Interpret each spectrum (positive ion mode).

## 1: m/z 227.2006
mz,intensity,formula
69.0701,999,C5H9+
191.1792,681,C14H23+ loss of 2 H2O
83.0857,615,C6H11+
81.0699,516,C6H9+
95.0855,501,C7H11+
57.0703,484,C4H9+
135.1165,461,
97.1012,456,C7H13+
121.1010,396,C9H13+
109.1012,345,C8H13+
55.0547,316,C4H7+
71.0858,304,C5H11+
111.1166,265,C8H15+
93.0700,252,C7H9+
149.1324,250,C11H17+ loss of C3H10O2
97.0647,234,C6H9O+
139.1115,223,C9H15O+ loss of C5H12O
107.0853,143,C8H11+
-> FA 14:1, C14H26O2, [M+H]+ (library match). tR 7.2 min.

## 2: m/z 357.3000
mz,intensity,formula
265.2521,999,C18H33O+ loss of C3H8O3
339.2892,955,C21H39O3+ loss of H2O
83.0856,949,C6H11+
69.0702,881,C5H9+
95.0855,870,C7H11+
81.0700,777,C6H9+
97.1012,745,C7H13+
121.1011,679,C9H13+
109.1012,563,C8H13+
135.1167,550,C10H15+
57.0703,517,C4H9+
357.2999,496,C21H41O4+ (precursor)
67.0546,420,C5H7+
247.2420,418,C18H31+
71.0857,387,C5H11+
317.2076,352,
149.1326,314,C11H17+
55.0547,309,C4H7+
-> Lipid MG 18:1 (C21H40O4, [M+H]+); chains and positions are not fixed. tR 7.2 min.

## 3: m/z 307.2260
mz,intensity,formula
95.0854,999,C7H11+
307.2242,985,C19H31O3+ (precursor)
121.1010,865,C9H13+
81.0700,755,C6H9+
125.0598,632,C7H9O2+
109.1013,619,C8H13+
69.0701,576,C5H9+
93.0698,558,C7H9+
67.0545,539,C5H7+
111.0439,531,C6H7O2+
220.9064,522,
195.1381,502,C12H19O2+
289.2159,484,C19H29O2+ loss of H2O
279.2309,481,
55.0547,468,C4H7+
83.0856,461,C6H11+
135.1167,452,C10H15+
209.1541,447,
-> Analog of FA 18:4; mass difference +30.0106, +CH2O. So [M+H]+ of C19H30O3. The formula is firmer than the structure. tR 7.3 min.

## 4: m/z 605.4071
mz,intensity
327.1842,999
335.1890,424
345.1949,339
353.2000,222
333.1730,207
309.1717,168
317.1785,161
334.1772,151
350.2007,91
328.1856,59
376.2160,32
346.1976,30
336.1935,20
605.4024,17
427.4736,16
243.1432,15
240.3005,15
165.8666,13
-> No annotation. tR 7.3 min.

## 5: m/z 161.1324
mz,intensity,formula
161.1325,999,C12H17+ (precursor)
119.0855,496,C9H11+ loss of C3H6
133.1012,393,C10H13+ loss of C2H4
105.0699,341,C8H9+ loss of C4H8
91.0542,192,C7H7+ loss of C5H10
81.0700,90,C6H9+ loss of C6H8
119.9570,84,
93.0698,68,C7H9+ loss of C5H8
79.0544,63,C6H7+ loss of C6H10
95.0853,38,C7H11+ loss of C5H6
67.0546,37,C5H7+ loss of C7H10
78.9307,30,
69.0702,25,C5H9+ loss of C7H8
137.9677,25,
120.0892,22,
134.1048,19,
55.0546,11,
120.0810,10,
-> Ion formula C12H17+; adduct and structure open. tR 7.3 min.

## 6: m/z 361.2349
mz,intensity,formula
343.2247,999,C20H32NaO3+ loss of H2O
361.2352,247,C20H34NaO4+ (precursor)
319.1943,162,
320.1974,86,
344.2291,84,
337.2045,70,
81.0701,65,C6H9+
83.0857,51,C6H11+
69.0702,46,C5H9+
189.0353,45,
86.8632,42,
71.0858,42,C5H11+
95.0852,38,
-> Likely formula C20H34O4 ([M+Na]+, ion C20H34NaO4+). tR 7.3 min.

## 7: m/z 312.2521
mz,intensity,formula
312.2526,999,C18H34NO3+ (precursor)
60.0448,357,C2H6NO+
270.2423,311,C16H32NO2+ loss of C2H2O
69.0701,223,C5H9+
95.0854,206,C7H11+
83.0855,195,C6H11+
81.0700,190,C6H9+
252.2320,180,C16H30NO+ loss of C2H4O2
97.1011,162,C7H13+
109.1010,136,C8H13+
67.0545,100,C5H7+
217.1948,98,C16H25+ loss of C2H9NO3
114.1275,98,C7H16N+
135.1168,90,C10H15+
121.1012,88,C9H13+
107.0856,88,C8H11+
55.0547,84,C4H7+
57.0703,75,C4H9+
-> Ion formula C18H34NO3+; adduct and structure open. tR 7.3 min.

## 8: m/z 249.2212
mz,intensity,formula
249.2214,999,C17H29O+ (precursor)
95.0854,523,C7H11+
81.0700,442,C6H9+
97.0648,354,C6H9O+
185.0482,342,
203.0582,315,
109.1011,299,C8H13+
67.0545,290,C5H7+
121.1009,286,C9H13+
93.0699,244,C7H9+
135.1165,207,C10H15+
57.0702,201,C4H9+
231.2105,177,C17H27+ loss of H2O
149.1329,176,C11H17+
69.0702,174,C5H9+
193.1220,173,
123.1170,164,C9H15+
79.0544,160,C6H7+
-> Ion formula C17H29O+; adduct and structure open. tR 7.3 min.

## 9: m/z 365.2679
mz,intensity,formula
365.2688,999,C22H37O4+ (precursor)
347.2579,337,C22H35O3+ loss of H2O
179.1429,214,C12H19O+
123.0803,206,C8H11O+
57.0703,168,C4H9+
109.0647,119,C7H9O+
85.0648,119,C5H9O+
81.0699,113,C6H9+
343.1568,109,
135.1163,106,C10H15+
135.0805,99,C9H11O+
273.1841,92,
107.0854,83,C8H11+
263.1998,82,C17H27O2+
69.0700,79,C5H9+
93.0701,73,C7H9+
95.0854,62,C7H11+
67.0545,60,C5H7+
-> Ion formula C22H37O4+; adduct and structure open. tR 7.3 min.

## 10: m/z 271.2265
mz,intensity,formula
271.2262,999,C16H31O3+ (precursor)
57.0703,811,C4H9+
71.0858,613,C5H11+
95.0855,455,C7H11+
109.1011,417,C8H13+
97.1012,363,C7H13+
81.0700,350,C6H9+
83.0856,331,C6H11+
85.1012,268,C6H13+
69.0702,258,C5H9+
57.0339,230,C3H5O+
123.1167,225,C9H15+
67.0545,172,C5H7+
55.0546,142,C4H7+
127.1115,135,C8H15O+
217.1951,126,C16H25+ loss of 3 H2O
99.0803,117,C6H11O+
111.1167,113,C8H15+
-> Ion formula C16H31O3+; adduct and structure open. Class: Glycerolipids. tR 7.4 min.

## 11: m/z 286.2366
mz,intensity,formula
76.0395,999,C2H6NO2+
245.1281,779,
120.0807,487,C8H10N+
71.0858,448,C5H11+
57.0703,388,C4H9+
95.0856,321,C7H11+
70.0653,313,C4H8N+
85.1011,311,C6H13+
57.0339,290,C3H5O+
81.0699,278,C6H9+
183.1492,129,
69.0702,78,C5H9+
98.0599,74,C5H8NO+
155.1420,71,
83.0856,62,C6H11+
67.0545,53,C5H7+
123.1170,48,C9H15+
211.2066,47,C14H27O+ loss of C2H5NO2
-> Gly-C14:0, CCCCCCCCCCCCCC(=O)NCC(=O)O or a close isomer (C16H31NO3, [M+H]+). tR 7.4 min.
Structure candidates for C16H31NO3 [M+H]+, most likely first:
  0.91 Gly-C14:0, CCCCCCCCCCCCCC(=O)NCC(=O)O
  0.09 other

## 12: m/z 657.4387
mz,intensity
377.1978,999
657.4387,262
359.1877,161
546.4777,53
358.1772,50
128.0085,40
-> No annotation. tR 7.4 min.

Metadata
Source given for the study: food fermentation metagenome
MS platform: Q Exactive
Preparation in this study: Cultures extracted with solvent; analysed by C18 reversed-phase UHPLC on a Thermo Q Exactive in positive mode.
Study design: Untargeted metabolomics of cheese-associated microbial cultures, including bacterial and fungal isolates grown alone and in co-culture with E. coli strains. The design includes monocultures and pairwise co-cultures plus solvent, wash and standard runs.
Method: C18 RP-UHPLC positive, Q Exactive
Study: cheese cultures - Jan 2018
